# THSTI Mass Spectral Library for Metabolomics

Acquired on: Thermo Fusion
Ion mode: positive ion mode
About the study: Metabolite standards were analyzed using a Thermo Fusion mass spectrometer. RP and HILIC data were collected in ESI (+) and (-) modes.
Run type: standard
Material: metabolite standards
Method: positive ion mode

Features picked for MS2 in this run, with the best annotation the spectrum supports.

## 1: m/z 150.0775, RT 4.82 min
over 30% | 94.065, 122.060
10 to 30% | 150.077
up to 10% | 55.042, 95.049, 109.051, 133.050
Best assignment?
Likely formula C6H7N5 ([M+H]+, ion C6H8N5+).

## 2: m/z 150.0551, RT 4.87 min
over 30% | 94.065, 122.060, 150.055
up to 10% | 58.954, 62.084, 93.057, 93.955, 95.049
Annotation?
Composition C8H8NO2+; not identified further. Likely class: Pyridines and derivatives.

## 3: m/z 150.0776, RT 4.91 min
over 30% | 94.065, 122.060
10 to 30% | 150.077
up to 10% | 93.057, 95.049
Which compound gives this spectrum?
Likely formula C6H7N5 ([M+H]+, ion C6H8N5+).
Chance of each structure for C6H7N5 [M+H]+: 3-methyladenine, Cn1cnc(N)c2ncnc1-2, p=0.06; 2-methyl-9H-purin-6-amine, Cc1nc(N)c2nc[nH]c2n1, p=0.04; something else, p=0.90

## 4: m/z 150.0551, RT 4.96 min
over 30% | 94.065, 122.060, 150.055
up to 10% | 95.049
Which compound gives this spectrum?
Composition C8H8NO2+; not identified further.
Chance of each structure for C8H9NO3 [M+H-H2O]+: Pyridoxal, Cc1ncc(CO)c(C=O)c1O, p=0.16; something else, p=0.84

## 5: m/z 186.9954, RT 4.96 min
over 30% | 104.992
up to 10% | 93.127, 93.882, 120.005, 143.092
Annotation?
No confident match or formula.

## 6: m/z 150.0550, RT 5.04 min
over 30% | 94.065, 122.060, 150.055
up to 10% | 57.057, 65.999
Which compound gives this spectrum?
Likely formula C8H7NO2 ([M+H]+, ion C8H8NO2+).
Chance of each structure for C8H7NO2 [M+H]+: 4-Hydroxymandelonitrile, N#CC(O)c1ccc(O)cc1, p=0.34; 4,7-dihydro-1H-indole-2,3-dione, O=C1NC2=C(CC=CC2)C1=O, p=0.06; 6,7-dihydro-1H-indole-2,3-dione, O=C1NC2=C(C=CCC2)C1=O, p=0.04; something else, p=0.56

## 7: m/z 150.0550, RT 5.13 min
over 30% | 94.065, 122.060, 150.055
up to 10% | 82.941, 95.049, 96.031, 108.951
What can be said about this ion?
Main product ions: 122.060 C7H8NO+, 95.049 C6H7O+, 94.065 C6H8N+. Composition C8H8NO2+; not identified further. Likely class: Pyridines and derivatives.
Chance of each structure for C8H9NO3 [M+H-H2O]+: Pyridoxal, Cc1ncc(CO)c(C=O)c1O, p=0.30; something else, p=0.70

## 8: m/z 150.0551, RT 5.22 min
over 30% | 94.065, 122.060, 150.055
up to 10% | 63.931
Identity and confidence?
Likely formula C8H7NO2 ([M+H]+, ion C8H8NO2+).
Chance of each structure for C8H7NO2 [M+H]+: 6,7-dihydro-1H-indole-2,3-dione, O=C1NC2=C(C=CCC2)C1=O, p=0.28; 3-methyl-2H-furo[3,2-c]pyridin-4-one, CC1=C2C(=O)N=CC=C2OC1, p=0.07; 2-methylpyridine-3,5-dicarbaldehyde, Cc1ncc(C=O)cc1C=O, p=0.05; something else, p=0.60

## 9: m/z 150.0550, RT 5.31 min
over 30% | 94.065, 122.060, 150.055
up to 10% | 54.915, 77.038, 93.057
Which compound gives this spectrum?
Assigned ions: 122.060 C7H8NO+, 94.065 C6H8N+. Composition C8H8NO2+; not identified further.

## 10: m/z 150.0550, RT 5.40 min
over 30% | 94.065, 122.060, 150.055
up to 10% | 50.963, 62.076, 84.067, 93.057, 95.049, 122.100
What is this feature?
Composition C8H8NO2+; not identified further. Likely class: Pyridines and derivatives.

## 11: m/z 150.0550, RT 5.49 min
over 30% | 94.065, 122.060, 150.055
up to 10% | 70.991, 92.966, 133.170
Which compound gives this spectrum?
Likely formula C8H7NO2 ([M+H]+, ion C8H8NO2+).
Chance of each structure for C8H7NO2 [M+H]+: 4-Hydroxymandelonitrile, N#CC(O)c1ccc(O)cc1, p=0.34; something else, p=0.66

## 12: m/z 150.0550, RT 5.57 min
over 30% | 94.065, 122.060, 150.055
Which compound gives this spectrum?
Composition C8H8NO2+; not identified further.
Chance of each structure for C8H9NO3 [M+H-H2O]+: Pyridoxal, Cc1ncc(CO)c(C=O)c1O, p=0.16; something else, p=0.84

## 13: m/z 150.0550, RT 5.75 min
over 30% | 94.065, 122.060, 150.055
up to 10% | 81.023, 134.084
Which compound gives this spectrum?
Main product ions: 122.060 C7H8NO+, 94.065 C6H8N+. Likely formula C8H7NO2 ([M+H]+, ion C8H8NO2+).
Chance of each structure for C8H7NO2 [M+H]+: 4-Hydroxymandelonitrile, N#CC(O)c1ccc(O)cc1, p=0.34; something else, p=0.66

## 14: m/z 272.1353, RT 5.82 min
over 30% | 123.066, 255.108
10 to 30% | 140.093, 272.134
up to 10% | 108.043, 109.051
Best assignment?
Main product ions: 255.108 C10H15N4O4+, 140.093 C5H10N5+, 123.066 C5H7N4+. Likely formula C10H17N5O4 ([M+H]+, ion C10H18N5O4+). Likely class: Purine nucleosides.

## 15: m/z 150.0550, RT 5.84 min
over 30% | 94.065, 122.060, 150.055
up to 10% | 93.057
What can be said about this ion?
Composition C8H8NO2+; not identified further.
Chance of each structure for C8H9NO3 [M+H-H2O]+: Pyridoxal, Cc1ncc(CO)c(C=O)c1O, p=0.30; something else, p=0.70

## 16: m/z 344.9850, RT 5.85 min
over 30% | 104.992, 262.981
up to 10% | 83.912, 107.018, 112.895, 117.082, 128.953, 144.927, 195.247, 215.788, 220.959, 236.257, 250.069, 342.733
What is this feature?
No confident match or formula.

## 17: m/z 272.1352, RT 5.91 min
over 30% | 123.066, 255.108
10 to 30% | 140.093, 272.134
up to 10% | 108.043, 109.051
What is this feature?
Likely formula C10H17N5O4 ([M+H]+, ion C10H18N5O4+). Likely class: Purine nucleosides.

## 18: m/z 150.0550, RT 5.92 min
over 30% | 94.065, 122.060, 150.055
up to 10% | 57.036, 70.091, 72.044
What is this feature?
Fragment formulas: 122.060 C7H8NO+, 94.065 C6H8N+. Likely formula C8H7NO2 ([M+H]+, ion C8H8NO2+).
Chance of each structure for C8H7NO2 [M+H]+: 4-Hydroxymandelonitrile, N#CC(O)c1ccc(O)cc1, p=0.34; something else, p=0.66

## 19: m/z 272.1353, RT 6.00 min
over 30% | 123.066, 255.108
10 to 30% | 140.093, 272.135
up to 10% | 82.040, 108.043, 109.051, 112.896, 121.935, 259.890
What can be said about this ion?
Likely formula C10H17N5O4 ([M+H]+, ion C10H18N5O4+). Likely class: Purine nucleosides.

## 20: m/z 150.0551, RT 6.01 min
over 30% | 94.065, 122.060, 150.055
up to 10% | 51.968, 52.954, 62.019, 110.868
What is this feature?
Likely formula C8H7NO2 ([M+H]+, ion C8H8NO2+).
Chance of each structure for C8H7NO2 [M+H]+: 4-Hydroxymandelonitrile, N#CC(O)c1ccc(O)cc1, p=0.21; something else, p=0.79

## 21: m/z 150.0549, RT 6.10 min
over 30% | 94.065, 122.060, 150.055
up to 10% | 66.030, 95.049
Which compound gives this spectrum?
Composition C8H8NO2+; not identified further.
Chance of each structure for C8H9NO3 [M+H-H2O]+: Pyridoxal, Cc1ncc(CO)c(C=O)c1O, p=0.16; something else, p=0.84

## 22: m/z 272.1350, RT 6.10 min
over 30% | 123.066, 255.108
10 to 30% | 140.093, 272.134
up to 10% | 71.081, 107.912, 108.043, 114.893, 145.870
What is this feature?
Likely formula C10H17N5O4 ([M+H]+, ion C10H18N5O4+). Likely class: Purine nucleosides.

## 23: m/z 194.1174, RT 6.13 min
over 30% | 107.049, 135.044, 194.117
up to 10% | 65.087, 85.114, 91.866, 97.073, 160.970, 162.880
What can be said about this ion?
Composition C11H16NO2+; not identified further.

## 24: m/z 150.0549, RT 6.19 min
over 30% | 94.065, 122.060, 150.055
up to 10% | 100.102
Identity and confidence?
Likely formula C8H7NO2 ([M+H]+, ion C8H8NO2+).
Chance of each structure for C8H7NO2 [M+H]+: 1,3-bis(ethenyl)pyrrole-2,5-dione, C=CC1=CC(=O)N(C=C)C1=O, p=0.10; 2-methylpyridine-3,5-dicarbaldehyde, Cc1ncc(C=O)cc1C=O, p=0.03; something else, p=0.87

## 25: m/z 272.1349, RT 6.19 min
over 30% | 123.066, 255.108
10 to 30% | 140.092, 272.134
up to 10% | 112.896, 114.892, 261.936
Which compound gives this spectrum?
Likely formula C10H17N5O4 ([M+H]+, ion C10H18N5O4+). Likely class: Purine nucleosides.

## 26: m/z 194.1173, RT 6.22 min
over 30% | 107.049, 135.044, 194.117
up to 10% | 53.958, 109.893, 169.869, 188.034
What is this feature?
Assigned ions: 135.044 C8H7O2+, 107.049 C7H7O+. Composition C11H16NO2+; not identified further.

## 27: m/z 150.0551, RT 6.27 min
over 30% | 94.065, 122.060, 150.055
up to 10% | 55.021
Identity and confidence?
Likely formula C8H7NO2 ([M+H]+, ion C8H8NO2+).
Chance of each structure for C8H7NO2 [M+H]+: 4,7-dihydro-1H-indole-2,3-dione, O=C1NC2=C(CC=CC2)C1=O, p=0.28; 6,7-dihydro-1H-indole-2,3-dione, O=C1NC2=C(C=CCC2)C1=O, p=0.05; 2-methyl-5H-cyclopenta[c]pyrrole-1,3-dione, CN1C(=O)C2=CCC=C2C1=O, p=0.05; something else, p=0.62

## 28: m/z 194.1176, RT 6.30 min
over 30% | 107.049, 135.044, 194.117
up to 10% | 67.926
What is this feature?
Fragment formulas: 135.044 C8H7O2+, 107.049 C7H7O+. Composition C11H16NO2+; not identified further.

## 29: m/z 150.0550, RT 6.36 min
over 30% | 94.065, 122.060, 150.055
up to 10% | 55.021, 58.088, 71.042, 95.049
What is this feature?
Assigned ions: 122.060 C7H8NO+, 94.065 C6H8N+. Composition C8H8NO2+; not identified further. Likely class: Pyridines and derivatives.
Chance of each structure for C8H9NO3 [M+H-H2O]+: Pyridoxal, Cc1ncc(CO)c(C=O)c1O, p=0.30; something else, p=0.70

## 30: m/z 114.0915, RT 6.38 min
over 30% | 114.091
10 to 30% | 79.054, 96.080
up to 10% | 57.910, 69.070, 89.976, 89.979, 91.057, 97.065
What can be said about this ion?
Fragment formulas: 97.065 C6H9O+, 96.080 C6H10N+, 79.054 C6H7+, 69.070 C5H9+. Composition C6H12NO+; not identified further.
